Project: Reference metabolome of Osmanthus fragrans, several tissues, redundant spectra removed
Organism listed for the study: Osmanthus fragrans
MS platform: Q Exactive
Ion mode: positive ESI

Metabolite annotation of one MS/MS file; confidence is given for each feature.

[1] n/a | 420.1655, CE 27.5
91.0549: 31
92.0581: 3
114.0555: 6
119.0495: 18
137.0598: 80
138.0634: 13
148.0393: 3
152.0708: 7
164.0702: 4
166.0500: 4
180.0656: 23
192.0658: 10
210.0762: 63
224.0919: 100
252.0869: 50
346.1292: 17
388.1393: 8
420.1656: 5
C21H26NO8+; most likely C21H25NO8 as [M+H]+. No structure assigned.
Fragment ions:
91.0549 C7H7+
114.0555 C5H8NO2+
119.0495 C8H7O+
137.0598 C8H9O2+
152.0708 C8H10NO2+
166.0500 C8H8NO3+
180.0656 C9H10NO3+
192.0658 C10H10NO3+
210.0762 C10H12NO4+
224.0919 C11H14NO4+ (C10H12O4 lost)
252.0869 C12H14NO5+ (C9H12O3 lost)
346.1292 C18H20NO6+ (C3H6O2 lost)
388.1393 C20H22NO7+ (CH4O lost)
420.1656 C21H26NO8+ precursor

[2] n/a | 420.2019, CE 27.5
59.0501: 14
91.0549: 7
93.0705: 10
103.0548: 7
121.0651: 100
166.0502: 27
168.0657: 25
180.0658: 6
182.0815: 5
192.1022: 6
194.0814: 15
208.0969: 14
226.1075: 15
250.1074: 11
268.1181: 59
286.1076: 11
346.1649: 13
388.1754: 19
C22H30NO7+; most likely C22H29NO7 as [M+H]+. No structure assigned.
Fragment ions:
59.0501 C3H7O+
91.0549 C7H7+
93.0705 C7H9+
103.0548 C8H7+
121.0651 C8H9O+
166.0502 C8H8NO3+
168.0657 C8H10NO3+
180.0658 C9H10NO3+
182.0815 C9H12NO3+
192.1022 C11H14NO2+
194.0814 C10H12NO3+
208.0969 C11H14NO3+
226.1075 C11H16NO4+ (C11H14O3 lost)
250.1074 C13H16NO4+ (C9H14O3 lost)
268.1181 C13H18NO5+ (C9H12O2 lost)
286.1076 C16H16NO4+ (C6H14O3 lost)
346.1649 C19H24NO5+ (C3H6O2 lost)
388.1754 C21H26NO6+ (CH4O lost)

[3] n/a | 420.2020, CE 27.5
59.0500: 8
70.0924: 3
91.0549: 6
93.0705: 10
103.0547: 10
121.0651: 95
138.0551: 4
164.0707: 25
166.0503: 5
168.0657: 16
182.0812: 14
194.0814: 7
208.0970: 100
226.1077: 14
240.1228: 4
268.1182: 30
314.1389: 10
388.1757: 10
C22H30NO7+; most likely C22H29NO7 as [M+H]+. No structure assigned.
Fragment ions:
59.0500 C3H7O+
91.0549 C7H7+
93.0705 C7H9+
103.0547 C8H7+
121.0651 C8H9O+
164.0707 C9H10NO2+
166.0503 C8H8NO3+
168.0657 C8H10NO3+
182.0812 C9H12NO3+
194.0814 C10H12NO3+
208.0970 C11H14NO3+
226.1077 C11H16NO4+ (C11H14O3 lost)
240.1228 C12H18NO4+ (C10H12O3 lost)
268.1182 C13H18NO5+ (C9H12O2 lost)
314.1389 C18H20NO4+ (C4H10O3 lost)
388.1757 C21H26NO6+ (CH4O lost)

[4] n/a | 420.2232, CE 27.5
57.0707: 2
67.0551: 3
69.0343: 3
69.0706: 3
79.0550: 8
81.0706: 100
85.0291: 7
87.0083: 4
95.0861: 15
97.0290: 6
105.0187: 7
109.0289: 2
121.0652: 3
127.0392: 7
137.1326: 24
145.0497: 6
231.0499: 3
C19H34NO9+; most likely C19H30O9 as [M+NH4]+. No structure assigned.
Fragment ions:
79.0550 C6H7+
81.0706 C6H9+
85.0291 C4H5O2+
95.0861 C7H11+
97.0290 C5H5O2+
105.0187 C3H5O4+
127.0392 C6H7O3+
137.1326 C10H17+
145.0497 C6H9O4+
Possible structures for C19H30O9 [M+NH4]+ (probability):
C=CC(C)(CCC=C(C)C)OC1OC(COC(=O)CC(=O)O)C(O)C(O)C1O (0.44)
CC(C)=CCCC(C)=CCOC1OC(COC(=O)CC(=O)O)C(O)C(O)C1O (0.33)
something else (0.23)

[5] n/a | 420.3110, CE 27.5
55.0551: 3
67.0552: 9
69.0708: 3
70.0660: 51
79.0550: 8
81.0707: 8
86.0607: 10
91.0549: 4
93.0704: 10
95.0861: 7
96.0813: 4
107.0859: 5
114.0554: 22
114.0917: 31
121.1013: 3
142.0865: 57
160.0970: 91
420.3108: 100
C25H42NO4+; most likely C25H41NO4 as [M+H]+. No structure assigned.
Fragment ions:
67.0552 C5H7+
70.0660 C4H8N+
79.0550 C6H7+
81.0707 C6H9+
86.0607 C4H8NO+
91.0549 C7H7+
93.0704 C7H9+
95.0861 C7H11+
107.0859 C8H11+
114.0554 C5H8NO2+
114.0917 C6H12NO+
142.0865 C7H12NO2+
160.0970 C7H14NO3+
420.3108 C25H42NO4+ precursor
